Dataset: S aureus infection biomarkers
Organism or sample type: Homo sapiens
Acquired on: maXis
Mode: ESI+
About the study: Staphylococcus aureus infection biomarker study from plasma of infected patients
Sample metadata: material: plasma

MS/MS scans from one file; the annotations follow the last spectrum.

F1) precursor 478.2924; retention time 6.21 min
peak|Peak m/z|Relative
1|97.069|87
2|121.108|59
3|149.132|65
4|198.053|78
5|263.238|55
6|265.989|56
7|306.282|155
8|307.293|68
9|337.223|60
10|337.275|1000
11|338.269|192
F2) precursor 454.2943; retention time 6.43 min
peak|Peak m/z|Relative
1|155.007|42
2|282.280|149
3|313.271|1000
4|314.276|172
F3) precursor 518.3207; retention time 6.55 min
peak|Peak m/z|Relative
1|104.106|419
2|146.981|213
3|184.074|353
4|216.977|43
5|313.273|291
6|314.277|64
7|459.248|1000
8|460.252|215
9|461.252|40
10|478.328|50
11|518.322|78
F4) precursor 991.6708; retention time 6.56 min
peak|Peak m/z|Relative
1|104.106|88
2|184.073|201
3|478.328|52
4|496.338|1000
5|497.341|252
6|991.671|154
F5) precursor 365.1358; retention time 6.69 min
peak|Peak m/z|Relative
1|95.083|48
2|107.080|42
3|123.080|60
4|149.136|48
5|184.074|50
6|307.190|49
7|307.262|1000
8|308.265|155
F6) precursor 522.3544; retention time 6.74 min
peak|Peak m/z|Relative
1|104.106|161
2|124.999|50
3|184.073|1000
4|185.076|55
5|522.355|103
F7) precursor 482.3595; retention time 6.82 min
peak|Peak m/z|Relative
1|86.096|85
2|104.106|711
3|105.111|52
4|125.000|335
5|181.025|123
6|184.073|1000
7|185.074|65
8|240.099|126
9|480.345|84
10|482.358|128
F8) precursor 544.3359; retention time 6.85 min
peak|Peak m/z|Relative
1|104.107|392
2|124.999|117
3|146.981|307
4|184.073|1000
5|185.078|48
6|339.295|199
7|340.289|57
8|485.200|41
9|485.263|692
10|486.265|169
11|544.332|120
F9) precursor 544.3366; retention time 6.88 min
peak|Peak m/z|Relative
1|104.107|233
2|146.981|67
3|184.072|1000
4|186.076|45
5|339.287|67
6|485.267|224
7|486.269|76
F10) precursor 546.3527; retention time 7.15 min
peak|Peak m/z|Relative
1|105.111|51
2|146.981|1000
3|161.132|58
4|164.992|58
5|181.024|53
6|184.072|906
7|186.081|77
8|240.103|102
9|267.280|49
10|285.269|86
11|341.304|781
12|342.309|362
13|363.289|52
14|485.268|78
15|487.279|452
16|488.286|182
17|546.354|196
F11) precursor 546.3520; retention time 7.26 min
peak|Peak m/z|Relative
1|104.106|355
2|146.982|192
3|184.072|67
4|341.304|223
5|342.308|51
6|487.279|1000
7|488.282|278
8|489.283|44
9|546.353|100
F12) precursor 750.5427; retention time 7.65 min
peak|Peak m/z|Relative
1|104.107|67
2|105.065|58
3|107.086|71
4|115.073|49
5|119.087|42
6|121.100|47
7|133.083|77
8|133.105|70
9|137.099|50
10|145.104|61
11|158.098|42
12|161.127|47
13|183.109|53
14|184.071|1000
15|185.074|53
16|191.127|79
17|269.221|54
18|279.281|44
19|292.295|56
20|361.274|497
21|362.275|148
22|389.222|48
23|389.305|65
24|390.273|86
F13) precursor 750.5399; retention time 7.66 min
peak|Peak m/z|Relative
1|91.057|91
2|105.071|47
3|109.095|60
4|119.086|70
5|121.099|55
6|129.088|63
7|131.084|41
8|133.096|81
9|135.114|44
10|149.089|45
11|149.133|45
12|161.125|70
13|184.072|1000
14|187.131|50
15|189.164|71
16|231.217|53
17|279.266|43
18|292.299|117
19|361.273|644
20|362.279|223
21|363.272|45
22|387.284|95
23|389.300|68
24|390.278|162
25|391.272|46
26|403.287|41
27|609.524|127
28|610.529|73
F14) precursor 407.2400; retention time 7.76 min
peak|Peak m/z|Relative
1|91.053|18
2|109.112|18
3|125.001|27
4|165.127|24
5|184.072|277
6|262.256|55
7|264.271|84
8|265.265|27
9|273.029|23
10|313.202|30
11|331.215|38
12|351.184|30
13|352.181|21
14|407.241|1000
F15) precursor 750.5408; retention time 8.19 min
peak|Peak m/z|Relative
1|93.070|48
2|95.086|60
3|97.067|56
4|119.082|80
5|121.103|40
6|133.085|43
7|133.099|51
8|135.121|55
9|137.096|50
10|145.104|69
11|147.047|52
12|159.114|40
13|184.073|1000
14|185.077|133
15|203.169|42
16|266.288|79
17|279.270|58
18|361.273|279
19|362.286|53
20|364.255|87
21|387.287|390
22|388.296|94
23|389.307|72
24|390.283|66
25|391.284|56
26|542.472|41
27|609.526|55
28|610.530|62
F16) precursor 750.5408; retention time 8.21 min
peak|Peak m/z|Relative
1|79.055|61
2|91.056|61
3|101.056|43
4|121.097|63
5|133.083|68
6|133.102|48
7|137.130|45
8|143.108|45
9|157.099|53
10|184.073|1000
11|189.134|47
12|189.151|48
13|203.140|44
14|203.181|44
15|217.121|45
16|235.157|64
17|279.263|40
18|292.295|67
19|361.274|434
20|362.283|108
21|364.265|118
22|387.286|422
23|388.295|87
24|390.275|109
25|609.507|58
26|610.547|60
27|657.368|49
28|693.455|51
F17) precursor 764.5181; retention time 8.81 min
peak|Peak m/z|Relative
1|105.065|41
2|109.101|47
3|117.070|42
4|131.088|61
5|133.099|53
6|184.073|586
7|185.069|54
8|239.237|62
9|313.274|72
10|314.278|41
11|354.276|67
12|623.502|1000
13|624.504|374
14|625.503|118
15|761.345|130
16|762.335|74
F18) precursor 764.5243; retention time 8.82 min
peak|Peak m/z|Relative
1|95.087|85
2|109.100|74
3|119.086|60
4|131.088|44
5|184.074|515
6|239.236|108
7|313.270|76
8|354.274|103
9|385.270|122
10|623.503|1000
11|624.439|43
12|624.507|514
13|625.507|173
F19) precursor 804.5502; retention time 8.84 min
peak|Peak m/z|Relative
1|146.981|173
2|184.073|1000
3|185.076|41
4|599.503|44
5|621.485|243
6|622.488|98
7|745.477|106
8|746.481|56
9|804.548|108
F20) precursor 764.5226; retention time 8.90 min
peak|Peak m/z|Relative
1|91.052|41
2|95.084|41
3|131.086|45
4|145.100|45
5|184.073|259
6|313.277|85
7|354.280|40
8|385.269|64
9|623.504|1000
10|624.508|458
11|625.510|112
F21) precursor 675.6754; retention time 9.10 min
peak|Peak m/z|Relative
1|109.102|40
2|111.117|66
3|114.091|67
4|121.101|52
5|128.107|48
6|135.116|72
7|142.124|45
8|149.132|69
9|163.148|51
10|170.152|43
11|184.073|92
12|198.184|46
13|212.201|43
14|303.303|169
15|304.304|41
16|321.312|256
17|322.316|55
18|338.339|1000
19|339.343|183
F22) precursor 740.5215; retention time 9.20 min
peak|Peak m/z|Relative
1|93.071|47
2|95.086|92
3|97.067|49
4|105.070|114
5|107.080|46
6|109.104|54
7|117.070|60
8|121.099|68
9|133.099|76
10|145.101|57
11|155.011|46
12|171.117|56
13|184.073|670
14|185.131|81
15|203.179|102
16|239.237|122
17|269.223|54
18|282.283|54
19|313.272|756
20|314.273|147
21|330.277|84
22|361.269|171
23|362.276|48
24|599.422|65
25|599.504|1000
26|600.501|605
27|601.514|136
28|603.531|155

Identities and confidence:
F1 (478.2924): Lipid: LPE 18:2 (C23H44NO7P, [M+H]+).
F2 (454.2943): Lipid: LPE 16:0 (C21H44NO7P, [M+H]+).
F3 (518.3207): Level 3: C24H50NO7P | [M+Na]+ | LPC 16:0 or isomer. Class: lysophosphatidylcholine.
F4 (991.6708): Fragments: 184.073 C5H15NO4P+, 104.106 C5H14NO+. Ion formula C48H101N2O14P2+; adduct and structure open. Confidence 0.98.
F5 (365.1358): No annotation.
F6 (522.3544): Fragments are those of a lysophosphatidylcholine. Mass fits LPC 18:1, C26H52NO7P, as [M+H]+. Double-bond position and branching are not determined.
F7 (482.3595): C24H52NO6P, [M+H]+: LPC O-16:0 or an isomer (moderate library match). Belongs to ether lysophosphatidylcholine.
F8 (544.3359): Main product ions: 485.263 C23H43NaO7P+, 146.981 C2H5NaO4P+, 104.107 C5H14NO+. Ion formula C26H52NNaO7P+; adduct and structure open. Likely class: Glycerophospholipids. Confidence 0.95.
F9 (544.3366): Ion formula C26H52NNaO7P+; adduct and structure open. Likely class: Glycerophospholipids.
F10 (546.3527): Fragment formulas: 487.279 C23H45NaO7P+, 341.304 C21H41O3+, 181.024 C3H11NaO5P+, 164.992 C2H7NaO5P+, 161.132 C12H17+, 146.981 C2H5NaO4P+. Ion formula C26H54NNaO7P+; adduct and structure open. Likely class: Glycerophospholipids. Confidence 1.00.
F11 (546.3520): Assigned ions: 487.279 C23H45NaO7P+, 104.106 C5H14NO+. Lipid LPC 18:0 (C26H54NO7P, [M+Na]+), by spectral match.
F12 (750.5427): Best ion formula, uncertain: C43H77NO7P+.
F13 (750.5399): Ion formula C43H77NO7P+; adduct and structure open. Likely class: Glycerophospholipids.
F14 (407.2400): Unassigned.
F15 (750.5408): Ion formula C43H77NO7P+; adduct and structure open. Likely class: Glycerophospholipids.
F16 (750.5408): Main product ions: 388.295 C21H43NO3P+, 387.286 C25H39O3+, 361.274 C23H37O3+, 217.121 C14H17O2+, 184.073 C5H15NO4P+, 133.102 C10H13+. Ion formula C43H77NO7P+; adduct and structure open. Likely class: Glycerophospholipids. Confidence 0.95.
F17 (764.5181): Assigned ions: 313.274 C19H37O3+, 239.237 C16H31O+, 184.073 C5H15NO4P+, 117.070 C9H9+, 109.101 C8H13+. Ion formula C43H75NO8P+; adduct and structure open. Likely class: Glycerophospholipids. Confidence 0.99.
F18 (764.5243): Peaks explained: 624.507 C37H71NO4P+, 239.236 C16H31O+, 184.074 C5H15NO4P+. Ion formula C43H75NO8P+; adduct and structure open. Likely class: Glycerophospholipids. Confidence 0.99.
F19 (804.5502): [M+H]+ of PC 38:7, C46H78NO8P.
F20 (764.5226): Ion formula C43H75NO8P+; adduct and structure open. Likely class: Glycerophospholipids.
F21 (675.6754): Ion formula C44H87N2O2+; adduct and structure open. Likely class: Fatty Acyls.
F22 (740.5215): Ion formula C41H75NO8P+; adduct and structure open. Likely class: Glycerophospholipids.
